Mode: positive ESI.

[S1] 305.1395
173.0962   25% C12H13O+
177.0910   27% C11H13O2+
185.0961   28% C13H13O+
199.1119   25% C14H15O+
201.1274   23% C14H17O+
227.1068   28% C15H15O2+ (C2H6O3 lost)
231.1017   22% C14H15O3+ (C3H6O2 lost)
245.1174   41% C15H17O3+ (C2H4O2 lost)
245.1538   24%
259.1331   26% C16H19O3+ (CH2O2 lost)
273.1115   23%
287.1274   23% C17H19O4+ (H2O lost)
303.1583   37%
305.1375   100% precursor
-> The ion is C17H21O5+. Estimated probability 1.00. Retention time: 436 s.

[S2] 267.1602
123.0806   44% C8H11O+
147.0805   41% C10H11O+
151.0755   55% C9H11O2+
159.0441   51%
161.0961   40% C11H13O+
175.0755   41%
189.0911   57% C12H13O2+ (C3H10O2 lost)
189.1275   99% C13H17O+ (C2H6O3 lost)
207.1019   64% C12H15O3+ (C3H8O lost)
217.1223   40% C14H17O2+ (CH6O2 lost)
235.1328   51% C14H19O3+ (CH4O lost)
249.1121   52%
249.1486   100% C15H21O3+ (H2O lost)
267.1588   75% precursor
-> The ion is C15H23O4+. Estimated probability 0.99. Retention time: 430 s.

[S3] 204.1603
67.0549   4% C5H7+
109.1015   100% C8H13+ (C2H9NO3 lost)
110.1048   7%
131.0856   3%
137.0961   13% C9H13O+ (CH9NO2 lost)
143.0856   3%
145.1012   5%
155.1066   19% C9H15O2+ (CH7NO lost)
157.1011   4%
159.1168   5%
173.1173   36% C9H17O3+ (CH5N lost)
174.1206   3%
175.1117   3%
187.1329   10% C10H19O3+ (NH3 lost)
-> C10H22NO3+; most likely C10H18O3 as [M+NH4]+. No structure assigned. Estimated probability 0.99. Retention time: 439 s.

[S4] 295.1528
161.0962   6% C11H13O+
175.0754   5% C11H11O2+
175.1118   5% C12H15O+
189.0911   6% C12H13O2+
191.1067   5% C12H15O2+
203.1066   5% C13H15O2+ (CH9NaO3 lost)
217.1226   5% C14H17O2+ (H7NaO3 lost)
221.1171   5% C13H17O3+ (CH7NaO2 lost)
235.0962   6%
235.1328   6% C14H19O3+ (H5NaO2 lost)
263.1271   6% C13H20NaO4+ (CH4O lost)
277.1431   8% C14H22NaO4+ (H2O lost)
293.1372   7%
295.1515   100% precursor
-> C14H24NaO5+; most likely C14H24O5 as [M+Na]+. No structure assigned. This ion alone may not settle the call. Estimated probability 0.93. Retention time: 439 s.

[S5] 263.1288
107.0859   14% C8H11+
135.0806   17% C9H11O+
153.0911   100% C9H13O2+
167.1068   14% C10H15O2+ (C5H4O2 lost)
181.0860   75% C10H13O3+ (C5H6O lost)
189.0911   13% C12H13O2+ (C3H6O2 lost)
199.0966   27% C10H15O4+ (C5H4 lost)
201.1275   11% C14H17O+ (CH2O3 lost)
203.1068   22% C13H15O2+ (C2H4O2 lost)
213.1122   78% C11H17O4+ (C4H2 lost)
245.1172   12% C15H17O3+ (H2O lost)
261.1118   20%
261.1487   17%
263.1278   46% precursor
-> The ion is C15H19O4+. Estimated probability 1.00. Retention time: 431 s.

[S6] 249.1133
81.0341   13% C5H5O+
97.0652   30% C6H9O+
161.0961   17% C11H13O+ (C3H4O3 lost)
162.0912   14%
175.0754   13% C11H11O2+ (C3H6O2 lost)
189.0910   100% C12H13O2+ (C2H4O2 lost)
190.0945   13%
190.1226   72%
191.1066   24% C12H15O2+ (C2H2O2 lost)
203.1067   14% C13H15O2+ (CH2O2 lost)
219.1017   36% C13H15O3+ (CH2O lost)
231.1015   16% C14H15O3+ (H2O lost)
247.1331   18%
249.1119   63% precursor
-> The ion is C14H17O4+. Estimated probability 1.00. Retention time: 429 s.

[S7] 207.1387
93.0704   16% C7H9+
105.0703   16% C8H9+
119.0858   27% C9H11+ (C4H8O2 lost)
133.1014   25% C10H13+ (C3H6O2 lost)
145.1013   28% C11H13+ (C2H6O2 lost)
147.0806   34% C10H11O+ (C3H8O lost)
147.1169   77% C11H15+ (C2H4O2 lost)
149.0963   22% C10H13O+ (C3H6O lost)
161.0962   18% C11H13O+ (C2H6O lost)
161.1326   33% C12H17+ (CH2O2 lost)
171.1170   21% C13H15+ (2 H2O lost)
189.1276   45% C13H17O+ (H2O lost)
205.1225   27%
207.1381   100% precursor
-> The ion is C13H19O2+. Estimated probability 1.00. Retention time: 441 s.

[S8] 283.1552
63.0003   31%
98.9846   26%
131.0857   28% C10H11+
145.1013   32% C11H13+
160.9766   34%
173.0963   47% C12H13O+
177.0912   60% C11H13O2+
191.1067   77% C12H15O2+ (C3H8O3 lost)
205.1225   45% C13H17O2+ (C2H6O3 lost)
209.1174   42% C12H17O3+ (C3H6O2 lost)
219.1018   57% C13H15O3+ (C2H8O2 lost)
222.9691   31%
251.1278   100% C14H19O4+ (CH4O lost)
283.1529   27% precursor
-> C15H23O5+; most likely C15H22O5 as [M+H]+. No structure assigned. Estimated probability 0.95. Retention time: 443 s.

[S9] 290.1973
81.0705   18% C6H9+
135.1169   16% C10H15+
159.1169   42% C12H15+
177.1275   100% C12H17O+
195.1380   30% C12H19O2+ (C2H9NO3 lost)
205.1224   25% C13H17O2+ (CH11NO3 lost)
209.1537   91% C13H21O2+ (CH7NO3 lost)
215.1068   17%
223.1329   33% C13H19O3+ (CH9NO2 lost)
229.1224   27%
231.1018   22%
231.1381   18%
237.1485   20% C14H21O3+ (2 H2O + NH3 lost)
255.1590   32% C14H23O4+ (H2O + NH3 lost)
-> C14H28NO5+; most likely C14H24O5 as [M+NH4]+. No structure assigned. Estimated probability 1.00. Retention time: 438 s.

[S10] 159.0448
69.0706   4%
91.0547   5%
103.0546   30% C8H7+ (C2O2 lost)
105.0703   4%
117.0701   5%
129.0700   6%
131.0492   100% C9H7O+ (CO lost)
131.0856   17%
132.0525   9%
142.0779   7%
144.0936   3%
157.0649   6%
157.1013   23%
159.0441   93% precursor
-> The ion is C10H7O2+. Estimated probability 1.00. Retention time: 431 s.
Ranked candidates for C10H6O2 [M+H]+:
1,2-Naphthoquinone, O=C1C=Cc2ccccc2C1=O 6%
1,4-Naphthoquinone, O=C1C=CC(=O)c2ccccc21 6%
not listed 88%

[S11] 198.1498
69.0706   29% C5H9+
93.0704   19% C7H9+
97.0653   16% C6H9O+
107.0860   20% C8H11+ (C3H9NO2 lost)
119.0858   17% C9H11+ (C2H9NO2 lost)
123.0807   36% C8H11O+ (C3H9NO lost)
135.1169   64% C10H15+ (CH5NO2 lost)
137.0962   21% C9H13O+ (C2H7NO lost)
152.1435   57% C10H18N+ (CH2O2 lost)
153.1275   34% C10H17O+ (CH3NO lost)
165.0911   36%
170.1540   18% C10H20NO+ (CO lost)
180.1383   25% C11H18NO+ (H2O lost)
198.1489   100% precursor
-> The ion is C11H20NO2+. Estimated probability 1.00. Retention time: 447 s.

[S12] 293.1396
159.1169   24% C12H15+
173.0963   31% C12H13O+
187.1119   35% C13H15O+
205.1225   27% C13H17O2+ (C3H4O3 lost)
215.1069   28% C14H15O2+ (C2H6O3 lost)
217.1226   22% C14H17O2+ (C2H4O3 lost)
231.1019   22% C14H15O3+ (C2H6O2 lost)
231.1382   21% C15H19O2+ (CH2O3 lost)
233.1176   42% C14H17O3+ (C2H4O2 lost)
247.1331   21% C15H19O3+ (CH2O2 lost)
261.1121   24% C15H17O4+ (CH4O lost)
291.1225   25%
291.1590   30%
293.1380   100% precursor
-> C16H21O5+; most likely C16H20O5 as [M+H]+. No structure assigned. Estimated probability 0.92. Retention time: 448 s.

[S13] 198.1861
55.0550   12% C4H7+
69.0706   14% C5H9+
81.0705   17% C6H9+
83.0861   36% C6H11+
95.0860   15% C7H11+
97.0653   13% C6H9O+
97.1016   25% C7H13+
100.0762   14% C5H10NO+ (C7H14 lost)
107.0859   16% C8H11+ (C4H13NO lost)
114.0917   14% C6H12NO+ (C6H12 lost)
121.1015   12% C9H13+ (C3H11NO lost)
163.1481   59% C12H19+ (H2O + NH3 lost)
181.1587   39% C12H21O+ (NH3 lost)
198.1853   100% precursor
-> The ion is C12H24NO+. Estimated probability 1.00. Retention time: 439 s.

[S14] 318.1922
191.1067   48% C12H15O2+
198.1854   23% C12H24NO+
199.1118   19% C14H15O+
201.0912   21% C13H13O2+
213.1275   20%
219.1017   100% C13H15O3+ (C2H13NO3 lost)
243.1376   19%
251.1278   96% C14H19O4+ (CH9NO2 lost)
257.1170   27%
259.0969   19%
259.1328   25%
273.1485   25%
301.1434   24%
316.2275   19%
-> The ion is C15H28NO6+. Estimated probability 1.00. Retention time: 429 s.

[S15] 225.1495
95.0496   100% C6H7O+
97.0653   14% C6H9O+
109.0652   16% C7H9O+
133.1013   19% C10H13+ (C3H8O3 lost)
135.0806   15% C9H11O+ (C4H10O2 lost)
147.1169   24% C11H15+ (C2H6O3 lost)
151.1118   19% C10H15O+ (C3H6O2 lost)
164.1072   18%
165.0911   11% C10H13O2+ (C3H8O lost)
165.1274   12% C11H17O+ (C2H4O2 lost)
175.1119   17% C12H15O+ (CH6O2 lost)
193.1224   50% C12H17O2+ (CH4O lost)
223.1331   13%
225.1487   25% precursor
-> The ion is C13H21O3+. Estimated probability 1.00. Retention time: 450 s.

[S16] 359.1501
81.0705   35% C6H9+
107.0495   16% C7H7O+
109.0652   18% C7H9O+
137.0598   75% C8H9O2+
155.0703   16% C8H11O3+
203.0702   28% C12H11O3+
205.0860   23% C12H13O3+
249.0759   11% C13H13O5+
267.0858   14% C13H15O6+ (C7H8 lost)
299.1271   12%
316.1213   23%
341.1386   21% C20H21O5+ (H2O lost)
357.1701   10%
359.1482   100% precursor
-> The ion is C20H23O6+. Estimated probability 1.00. Retention time: 429 s.

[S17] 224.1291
107.0859   11% C8H11+
119.0858   15% C9H11+
121.1014   11% C9H13+
135.0805   18% C9H11O+ (C3H7NO2 lost)
147.0805   13% C10H11O+ (C2H7NO2 lost)
149.0962   14% C10H13O+ (C2H5NO2 lost)
163.0754   23% C10H11O2+ (C2H7NO lost)
163.1118   17% C11H15O+ (CH3NO2 lost)
164.1071   92% C10H14NO+ (C2H4O2 lost)
165.0910   21% C10H13O2+ (C2H5NO lost)
192.1019   100% C11H14NO2+ (CH4O lost)
197.0962   12%
207.1380   20%
224.1280   86% precursor
-> The ion is C12H18NO3+. Estimated probability 1.00. Retention time: 432 s.

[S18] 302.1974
67.0549   19% C5H7+
123.0807   19% C8H11O+
151.0754   21% C9H11O2+
171.1168   21% C13H15+
189.1274   38% C13H17O+
199.1118   19% C14H15O+
207.1381   65% C13H19O2+ (C2H9NO3 lost)
217.1224   36% C14H17O2+ (CH11NO3 lost)
235.1329   71% C14H19O3+ (CH9NO2 lost)
241.1222   21%
243.1016   19%
243.1379   18%
253.1434   100% C14H21O4+ (CH7NO lost)
285.1690   28%
-> C15H28NO5+; most likely C15H24O5 as [M+NH4]+. No structure assigned. Estimated probability 0.98. Retention time: 435 s.

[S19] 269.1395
107.0859   11% C8H11+
121.1014   8% C9H13+
135.0806   8% C9H11O+
149.0962   15% C10H13O+
167.1067   23% C10H15O2+
177.0911   13% C11H13O2+ (C3H8O3 lost)
191.1067   8% C12H15O2+ (C2H6O3 lost)
195.1016   100% C11H15O3+ (C3H6O2 lost)
196.1049   10%
205.0860   8% C12H13O3+ (C2H8O2 lost)
209.1172   19% C12H17O3+ (C2H4O2 lost)
237.1121   59% C13H17O4+ (CH4O lost)
238.1157   7%
269.1378   25% precursor
-> C14H21O5+; most likely C14H20O5 as [M+H]+. No structure assigned. Estimated probability 0.94. Retention time: 438 s.

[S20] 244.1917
81.0705   6% C6H9+
83.0861   5% C6H11+
95.0860   5% C7H11+
107.0859   5% C8H11+
121.1014   4% C9H13+
163.1481   14% C12H19+ (CH7NO3 lost)
173.1327   4% C13H17+ (H9NO3 lost)
180.1748   22% C12H22N+ (CH2O2 + H2O lost)
181.1588   6% C12H21O+ (CH5NO2 lost)
185.0962   4%
198.1853   6% C12H24NO+ (CH2O2 lost)
208.1697   14% C13H22NO+ (2 H2O lost)
226.1802   100% C13H24NO2+ (H2O lost)
227.1837   14%
-> C13H26NO3+; most likely C13H25NO3 as [M+H]+. No structure assigned. Likely class: Fatty Acyls. Estimated probability 0.96. Retention time: 438 s.
Ranked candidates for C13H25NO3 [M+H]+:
13-amino-13-oxotridecanoic acid, NC(=O)CCCCCCCCCCCC(=O)O (in silico) 21%
not listed 79%

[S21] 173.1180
67.0549   9% C5H7+
95.0860   5% C7H11+ (C2H6O3 lost)
109.1015   100% C8H13+ (CH2O2 + H2O lost)
110.1048   8%
117.0701   4%
119.0857   3%
131.0856   9%
137.0961   5% C9H13O+ (2 H2O lost)
143.0856   3%
145.0648   4%
145.1012   9%
155.1066   4%
171.1169   10%
173.1186   5% precursor
-> C9H17O3+; most likely C9H16O3 as [M+H]+. No structure assigned. Estimated probability 0.95. Retention time: 439 s.

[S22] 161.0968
91.0548   4% C7H7+ (C4H6O lost)
105.0339   100% C7H5O+ (C4H8 lost)
105.0703   10% C8H9+ (C3H4O lost)
117.0701   3%
119.0858   6% C9H11+ (C2H2O lost)
131.0857   5% C10H11+ (CH2O lost)
133.0650   5% C9H9O+ (C2H4 lost)
133.1013   11% C10H13+ (CO lost)
143.0857   5% C11H11+ (H2O lost)
159.0806   9%
159.1169   12%
161.0961   53% precursor
-> The ion is C11H13O+. Estimated probability 1.00. Retention time: 442 s.

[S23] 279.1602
149.0234   100% C8H5O3+
159.0805   24% C11H11O+
173.0962   23% C12H13O+
175.1118   23% C12H15O+
191.1067   24% C12H15O2+ (C4H8O2 lost)
203.1066   29% C13H15O2+ (C3H8O2 lost)
205.0861   22% C12H13O3+ (C4H10O lost)
205.1223   36% C13H17O2+ (C3H6O2 lost)
219.1016   42% C13H15O3+ (C3H8O lost)
219.1379   24% C14H19O2+ (C2H4O2 lost)
247.0965   22%
247.1328   82% C15H19O3+ (CH4O lost)
277.1431   24%
279.1587   73% precursor
-> The ion is C16H23O4+. Estimated probability 1.00. Retention time: 432 s.

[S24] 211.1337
97.0653   4% C6H9O+
105.0703   5% C8H9+
107.0860   4% C8H11+
119.0858   6% C9H11+ (C3H8O3 lost)
133.1013   28% C10H13+ (C2H6O3 lost)
135.0804   4% C9H11O+ (C3H8O2 lost)
137.0961   5% C9H13O+ (C3H6O2 lost)
151.1118   34% C10H15O+ (C2H4O2 lost)
161.0961   13% C11H13O+ (CH6O2 lost)
179.1067   100% C11H15O2+ (CH4O lost)
180.1101   10%
183.1381   16%
193.1224   4% C12H17O2+ (H2O lost)
211.1329   46% precursor
-> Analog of Methyl jasmonate (CCC=CCC1C(=O)CCC1CC(=O)OC); mass difference -14.0157, -CH2. That gives C12H18O3 ([M+H]+). The scaffold is a hypothesis. Retention time: 442 s.

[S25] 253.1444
121.1014   19% C9H13+
123.0807   20% C8H11O+
151.0754   16% C9H11O2+
175.1118   24% C12H15O+ (C2H6O3 lost)
177.0911   17% C11H13O2+ (C3H8O2 lost)
189.1274   21% C13H17O+ (CH2O2 + H2O lost)
191.1067   21% C12H15O2+ (C2H6O2 lost)
193.1224   28% C12H17O2+ (C2H4O2 lost)
207.1381   33% C13H19O2+ (CH2O2 lost)
217.1225   47% C14H17O2+ (2 H2O lost)
221.1174   24% C13H17O3+ (CH4O lost)
235.1329   100% C14H19O3+ (H2O lost)
251.1270   28%
253.1432   53% precursor
-> The ion is C14H21O4+. Estimated probability 1.00. Retention time: 445 s.

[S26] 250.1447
81.0341   6% C5H5O+
97.0652   12% C6H9O+
125.0598   6% C7H9O2+
149.0597   5% C9H9O2+
161.0959   7% C11H13O+ (C3H7NO2 lost)
162.0914   6% C10H12NO+ (C4H8O2 lost)
175.0754   9% C11H11O2+ (C3H9NO lost)
182.0496   7%
189.0910   42% C12H13O2+ (C2H7NO lost)
190.1226   25% C12H16NO+ (C2H4O2 lost)
191.1066   23% C12H15O2+ (C2H5NO lost)
219.1016   38% C13H15O3+ (CH5N lost)
231.1017   7%
250.1435   100% precursor
-> The ion is C14H20NO3+. Estimated probability 1.00. Retention time: 429 s.

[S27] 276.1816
111.0444   22% C6H7O2+
153.1275   19% C10H17O+
163.1118   32% C11H15O+
173.0962   26% C12H13O+
181.1224   45% C11H17O2+ (C2H9NO3 lost)
191.1067   64% C12H15O2+ (CH11NO3 lost)
209.1173   49% C12H17O3+ (CH9NO2 lost)
215.1069   31%
217.0862   22%
217.1223   24%
227.1278   100% C12H19O4+ (CH7NO lost)
231.1381   18%
233.1174   17%
241.1434   62% C13H21O4+ (H2O + NH3 lost)
-> C13H26NO5+; most likely C13H22O5 as [M+NH4]+. No structure assigned. Estimated probability 1.00. Retention time: 445 s.

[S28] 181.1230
93.0704   32% C7H9+ (C4H8O2 lost)
105.0703   27% C8H9+ (C3H8O2 lost)
107.0859   30% C8H11+ (C3H6O2 lost)
111.0808   25% C7H11O+ (C4H6O lost)
113.9640   55%
121.0650   27% C8H9O+ (C3H8O lost)
121.1014   44% C9H13+ (C2H4O2 lost)
123.0807   30% C8H11O+ (C3H6O lost)
133.1013   100% C10H13+ (CH4O2 lost)
134.1046   52%
151.1118   37% C10H15O+ (CH2O lost)
163.1118   38% C11H15O+ (H2O lost)
179.1068   51%
181.1223   95% precursor
-> The ion is C11H17O2+. Estimated probability 1.00. Possibly an in-source product of S27. Retention time: 445 s.

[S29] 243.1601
119.0858   13% C9H11+
133.1012   46% C10H13+
151.1118   14% C10H15O+ (C3H8O3 lost)
161.0961   24% C11H13O+ (C2H10O3 lost)
161.1325   35% C12H17+ (CH6O4 lost)
171.1169   13% C13H15+ (H8O4 lost)
179.1067   46% C11H15O2+ (C2H8O2 lost)
179.1430   14% C12H19O+ (CH2O2 + H2O lost)
183.1170   17%
185.0962   14%
207.1380   100% C13H19O2+ (2 H2O lost)
208.1414   15%
225.1485   25% C13H21O3+ (H2O lost)
243.1594   23% precursor
-> C13H23O4+; most likely C13H22O4 as [M+H]+. No structure assigned. Estimated probability 0.85. Retention time: 433 s.

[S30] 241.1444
105.0339   92% C7H5O+
106.0372   21%
111.0444   36% C6H7O2+
121.1014   16% C9H13+
123.0807   19% C8H11O+
135.1169   17% C10H15+
153.1274   37% C10H17O+ (C3H4O3 lost)
163.0754   100% C10H11O2+ (C3H10O2 lost)
163.1117   43% C11H15O+ (C2H6O3 lost)
164.0788   41%
181.1224   51% C11H17O2+ (C2H4O2 lost)
191.1067   44% C12H15O2+ (CH6O2 lost)
209.1173   20% C12H17O3+ (CH4O lost)
227.1278   38% C12H19O4+ (CH2 lost)
-> C13H21O4+; most likely C13H20O4 as [M+H]+. No structure assigned. Estimated probability 0.95. Retention time: 444 s.

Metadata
Listed for the study as a whole: Synechococcus, environmental samples
MS platform: Q Exactive HF-X
Preparation in this study: Solid-phase extracted (PPL) marine DOM samples; LC-MS/MS on Q Exactive HF-X, positive ionisation, MS2 acquisition.
Method: positive mode, MS2, Q Exactive HF-X
Title: DOM Interlab-LCMS 2021 - lab 18
Repository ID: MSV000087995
